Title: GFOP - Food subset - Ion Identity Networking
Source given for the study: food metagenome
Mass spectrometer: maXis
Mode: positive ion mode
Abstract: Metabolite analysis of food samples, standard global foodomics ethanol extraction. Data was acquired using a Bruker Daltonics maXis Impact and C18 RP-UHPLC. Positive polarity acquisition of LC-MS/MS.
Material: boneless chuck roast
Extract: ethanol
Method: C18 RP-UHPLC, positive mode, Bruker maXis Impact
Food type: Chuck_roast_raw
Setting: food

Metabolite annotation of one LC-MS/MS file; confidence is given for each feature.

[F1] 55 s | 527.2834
230.1131 | 100 <C9H16N3O4+>; 527.2817 | 21 <precursor>; 169.1340 | 18 <C9H17N2O+>; 197.1291 | 16 <C10H17N2O2+>; 199.1079 | 14 <C9H15N2O3+>; 428.2128 | 11 <C18H30N5O7+ (C5H9NO lost)>
331.1613 | 10 <C13H23N4O6+>; 231.1143 | 9; 298.1747 | 7 <C14H24N3O4+>; 313.1461 | 7 <C8H21N6O7+>; 254.1514 | 6; 213.0867 | 6
181.0938 | 6; 153.1010 | 6 <C8H13N2O+>; 70.0669 | 4
Call: C23H39N6O8+; most likely C23H38N6O8 as [M+H]+. No structure assigned. Class: Peptidomimetics. Confidence 0.98.
Candidates for C23H38N6O8 [M+H]+, with the chance of each: CC(C)C(N)C(=O)N1CCCC1C(=O)NC(C(=O)N1CCCC1C(=O)NC(CC(N)=O)C(=O)O)C(C)O (in silico) (20%); something else (80%)

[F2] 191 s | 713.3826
713.3833 | 100 <precursor>; 416.2150 | 53; 212.1022 | 26 <C9H14N3O3+>; 311.1710 | 25; 417.2164 | 11; 197.1278 | 11 <C10H17N2O2+>
608.3417 | 10 <C28H46N7O8+>; 509.2702 | 10; 614.3153 | 10; 298.1763 | 9; 580.3453 | 7; 169.1339 | 7 <C9H17N2O+>
199.1068 | 7 <C9H15N2O3+>; 399.1875 | 6; 517.2606 | 6; 609.3433 | 5; 295.1413 | 5; 214.1176 | 5 <C9H16N3O3+>
Call: C31H53N8O11+; most likely C31H52N8O11 as [M+H]+. No structure assigned. Class: Peptidomimetics. Confidence 0.91.
Candidates for C31H52N8O11 [M+H]+, with the chance of each: CC(C)C(N)C(=O)N1CCCC1C(=O)NC(C(=O)N1CCCC1C(=O)NC(CC(N)=O)C(=O)NC(C(=O)NC(CO)C(=O)O)C(C)C)C(C)O (in silico) (15%); something else (85%)

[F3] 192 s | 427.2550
199.1071 | 100 <C9H15N2O3+>; 171.1124 | 85 <C8H15N2O2+>; 183.1487 | 53 <C10H19N2O+>; 211.1440 | 31 <C11H19N2O2+>; 312.1918 | 30 <C15H26N3O4+>; 116.0703 | 29 <C5H10NO2+>
86.0959 | 19 <C5H12N+>; 110.0707 | 19 <C5H8N3+>; 217.1181 | 18 <C9H17N2O4+>; 70.0655 | 16 <C4H8N+>; 200.1107 | 15; 129.1035 | 15
427.2538 | 13 <precursor>; 314.1713 | 12; 229.1538 | 11 <C11H21N2O3+>; 84.0797 | 10 <C5H10N+>; 227.1000 | 10; 153.1024 | 10 <C8H13N2O+>
Call: C20H35N4O6+; most likely C20H34N4O6 as [M+H]+. No structure assigned. Class: Polypeptides. Confidence 0.98.
Candidates for C20H34N4O6 [M+H]+, with the chance of each: CCC(C)C(NC(=O)C1CCCN1C(=O)C(N)C(C)O)C(=O)N1CCCC1C(=O)O (in silico) (7%); CC(C)CC(NC(=O)C1CCCN1C(=O)C(N)C(C)O)C(=O)N1CCCC1C(=O)O (in silico) (6%); something else (87%)

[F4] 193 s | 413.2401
157.0968 | 100 <C7H13N2O2+>; 185.0922 | 75 <C8H13N2O3+>; 116.0706 | 24 <C5H10NO2+>; 183.1494 | 17 <C10H19N2O+>; 298.1750 | 14 <C14H24N3O4+>; 211.1461 | 13 <C16H19+>
158.0997 | 12; 229.1578 | 12 <C16H21O+>; 129.0999 | 11; 136.0771 | 10; 110.0714 | 8 <C5H8N3+>; 70.0660 | 8 <C4H8N+>
86.0974 | 7; 186.0941 | 5; 84.0816 | 4 <C5H10N+>; 102.0557 | 4 <C4H8NO2+>; 201.1207 | 4; 112.0887 | 4
Call: C19H33N4O6+; most likely C19H32N4O6 as [M+H]+. No structure assigned. Class: Polypeptides. Confidence 0.99.
Candidates for C19H32N4O6 [M+H]+, with the chance of each: CC(C)CC(NC(=O)C1CCCN1C(=O)C(N)CO)C(=O)N1CCCC1C(=O)O (in silico) (8%); CCC(C)C(NC(=O)C1CCCN1C(=O)C(N)CO)C(=O)N1CCCC1C(=O)O (in silico) (8%); something else (84%)

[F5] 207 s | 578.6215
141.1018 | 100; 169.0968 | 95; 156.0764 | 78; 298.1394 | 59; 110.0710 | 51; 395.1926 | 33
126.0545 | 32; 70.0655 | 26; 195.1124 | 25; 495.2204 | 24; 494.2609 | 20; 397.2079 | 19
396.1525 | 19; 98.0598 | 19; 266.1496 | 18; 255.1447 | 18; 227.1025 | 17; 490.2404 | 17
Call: No confident match or formula.

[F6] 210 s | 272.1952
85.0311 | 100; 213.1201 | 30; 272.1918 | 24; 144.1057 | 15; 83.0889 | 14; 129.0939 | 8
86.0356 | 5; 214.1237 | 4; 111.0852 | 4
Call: No annotation.

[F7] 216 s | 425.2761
169.1332 | 100 <C9H17N2O+>; 197.1282 | 64 <C10H17N2O2+>; 211.1441 | 64 <C11H19N2O2+>; 183.1481 | 43 <C10H19N2O+>; 116.0703 | 23 <C5H10NO2+>; 70.0658 | 19 <C4H8N+>
215.1385 | 16 <C10H19N2O3+>; 312.1930 | 15; 310.2136 | 13; 86.0967 | 10 <C5H12N+>; 212.1474 | 10; 129.1009 | 9 <C6H13N2O+>
425.2771 | 9 <precursor>; 84.0816 | 7 <C5H10N+>; 120.0798 | 7 <C8H10N+>; 170.1374 | 7; 98.0596 | 7 <C5H8NO+>; 184.1510 | 7
Call: C21H37N4O5+; most likely C21H36N4O5 as [M+H]+. No structure assigned. Confidence 0.99.
Candidates for C21H36N4O5 [M+H]+, with the chance of each: CC(C)CC(N)C(=O)N1CCCC1C(=O)NC(C(=O)N1CCCC1C(=O)O)C(C)C (in silico) (14%); CCC(C)C(N)C(=O)N1CCCC1C(=O)NC(C(=O)N1CCCC1C(=O)O)C(C)C (in silico) (4%); something else (82%)

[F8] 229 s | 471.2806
358.1966 | 100 <C16H28N3O6+>; 227.1029 | 79 <C10H15N2O4+>; 199.1069 | 78 <C9H15N2O3+>; 243.1328 | 44 <C11H19N2O4+>; 129.1026 | 27 <C6H13N2O+>; 471.2777 | 24 <precursor>
359.1985 | 21; 86.0961 | 21 <C5H12N+>; 70.0659 | 17 <C4H8N+>; 183.1495 | 17 <C10H19N2O+>; 340.1862 | 16 <C16H26N3O5+>; 261.1436 | 15 <C11H21N2O5+>
211.1440 | 14 <C11H19N2O2+>; 197.1295 | 14; 120.0790 | 13; 228.1076 | 11; 200.1103 | 10; 110.0718 | 10 <C5H8N3+>
Call: C22H39N4O7+; most likely C22H38N4O7 as [M+H]+. No structure assigned. Confidence 0.98.

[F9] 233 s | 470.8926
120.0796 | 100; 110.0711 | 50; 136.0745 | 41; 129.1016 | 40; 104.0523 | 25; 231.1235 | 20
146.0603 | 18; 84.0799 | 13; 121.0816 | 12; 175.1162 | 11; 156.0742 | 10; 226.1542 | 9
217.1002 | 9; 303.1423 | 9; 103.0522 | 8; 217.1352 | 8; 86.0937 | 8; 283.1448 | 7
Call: Unknown.

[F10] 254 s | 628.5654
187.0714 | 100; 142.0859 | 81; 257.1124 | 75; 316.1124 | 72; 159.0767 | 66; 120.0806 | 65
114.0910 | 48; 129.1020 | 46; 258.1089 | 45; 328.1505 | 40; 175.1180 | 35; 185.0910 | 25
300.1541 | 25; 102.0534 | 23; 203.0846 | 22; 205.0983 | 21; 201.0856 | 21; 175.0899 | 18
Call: No annotation.

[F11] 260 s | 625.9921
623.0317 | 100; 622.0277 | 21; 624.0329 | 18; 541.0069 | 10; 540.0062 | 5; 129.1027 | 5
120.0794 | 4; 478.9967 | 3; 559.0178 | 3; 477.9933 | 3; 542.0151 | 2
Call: Unassigned.

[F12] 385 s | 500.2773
359.2574 | 100 <C23H35O3+>; 360.2598 | 36; 131.0864 | 18; 133.1014 | 14 <C10H13+>; 201.1620 | 13 <C15H21+>; 119.0856 | 12 <C9H11+>
91.0535 | 10 <C7H7+>; 93.0704 | 10 <C7H9+>; 145.0967 | 10; 159.1147 | 9; 105.0701 | 9 <C8H9+>; 361.2686 | 8
173.1311 | 7 <C13H17+>; 184.0715 | 7 <C5H15NO4P+>; 107.0850 | 7 <C8H11+>; 129.0531 | 7 <C6H9O3+>; 117.0698 | 6 <C9H9+>; 118.0775 | 6
Call: Composition C25H43NO7P+; not identified further. Class: Glycerophospholipids. Confidence 1.00.

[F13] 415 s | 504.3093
363.2909 | 100 <C23H39O3+>; 364.2921 | 36; 184.0728 | 12 <C5H15NO4P+>; 93.0700 | 9 <C7H9+>; 121.1036 | 7; 109.1006 | 5 <C8H13+>
104.1063 | 5 <C5H14NO+>; 107.0840 | 5 <C8H11+>; 365.2972 | 4; 131.0854 | 4 <C10H11+>
Call: Composition C25H47NO7P+; not identified further. Class: Glycerophospholipids. Confidence 1.00.

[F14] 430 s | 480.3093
104.1068 | 100 <C5H14NO+>; 184.0734 | 97 <C5H15NO4P+>; 339.2904 | 19 <C21H39O3+>; 124.9997 | 18 <C2H6O4P+>; 86.0950 | 9 <C5H12N+>; 340.2929 | 7
240.0998 | 5; 105.1086 | 4; 421.2110 | 4; 308.2980 | 3; 185.0777 | 3; 166.0617 | 2
Call: Composition C23H47NO7P+; not identified further. Class: Glycerophospholipids. Confidence 1.00.

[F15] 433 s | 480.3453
184.0730 | 100 <C5H15NO4P+>; 480.3446 | 90 <precursor>; 104.1067 | 60 <C5H14NO+>; 124.9993 | 42 <C2H6O4P+>; 181.0255 | 27 <C5H10O5P+>; 240.0998 | 25
86.0965 | 17 <C5H12N+>; 166.0626 | 7 <C5H13NO3P+>; 185.0753 | 6; 105.1100 | 3; 241.1020 | 3
Call: Composition C24H51NO6P+; not identified further. Class: Glycerophospholipids. Confidence 1.00.

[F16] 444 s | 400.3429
400.3427 | 100 <precursor>; 85.0282 | 72 <C4H5O2+>; 341.2681 | 20 <C20H37O4+ (C3H9N lost)>; 144.1012 | 17 <C7H14NO2+>; 283.2628 | 7 <C18H35O2+>; 86.0326 | 7
239.2343 | 7; 342.2721 | 5; 109.1018 | 3; 84.0814 | 3; 337.1997 | 2; 257.2461 | 2
85.0026 | 2; 284.2674 | 2
Call: CAR 16:0, C23H45NO4, [M+H]+; acylcarnitine by its class-specific fragments.

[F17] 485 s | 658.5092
133.0856 | 100 <C6H13O3+>; 459.2807 | 47 <C20H43O11+>; 177.1108 | 46 <C8H17O4+>; 89.0591 | 34 <C4H9O2+>; 658.5040 | 19 <precursor>; 184.0721 | 12 <C9H12O4+•>
221.1404 | 11 <C13H19NO2+•>; 134.0892 | 10; 327.1976 | 8; 371.2166 | 8; 131.0699 | 7 <C6H11O3+>; 415.2553 | 7 <C18H39O10+>
460.2772 | 7 <C19H42NO11+>
Call: C33H72NO11+; most likely C33H68O11 as [M+NH4]+. No structure assigned. Class: Organooxygen compounds. Confidence 0.91.
Candidates for C33H68O11 [M+NH4]+, with the chance of each: CCCCCCCCCCCC(C)OCCOCCOCCOCCOCCOCCOCCOCCOCCOCCO (13%); C13-Alcohol-10-ethoxylate, CCCCCCCCCCCCCOCCOCCOCCOCCOCCOCCOCCOCCOCCOCCO (11%); something else (76%)

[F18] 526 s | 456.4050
456.4045 | 100 <precursor>; 85.0284 | 41 <C4H5O2+>; 397.3364 | 20; 144.1025 | 9 <C7H14NO2+>; 295.2996 | 5 <C20H39O+>; 337.2059 | 5
398.3344 | 5
Call: Composition C27H54NO4+; not identified further. Class: Fatty Acyls. Confidence 0.99.

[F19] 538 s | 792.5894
184.0730 | 100 <C5H15NO4P+>; 605.5499 | 24 <C39H73O4+>; 606.5551 | 13; 185.0773 | 9; 792.5934 | 6 <precursor>; 789.6144 | 4
607.5584 | 3; 124.9992 | 2
Call: Level 3: PC O-38:6 | C46H82NO7P | [M+H]+.

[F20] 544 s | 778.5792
184.0723 | 100 <C5H15NO4P+>; 387.2899 | 47 <C25H39O3+>; 146.9820 | 21; 388.2926 | 16; 597.4847 | 13; 392.2942 | 12
721.4766 | 11; 575.5074 | 7; 637.5582 | 6 <C43H73O3+>; 389.3019 | 5 <C25H41O3+>; 722.4802 | 5; 307.2990 | 5 <C21H39O+>
598.4924 | 5; 185.0765 | 4; 95.0861 | 3; 86.0959 | 3; 638.5546 | 3; 466.3328 | 3
Call: Composition C45H81NO7P+; not identified further. Class: Glycerophospholipids. Confidence 0.98.
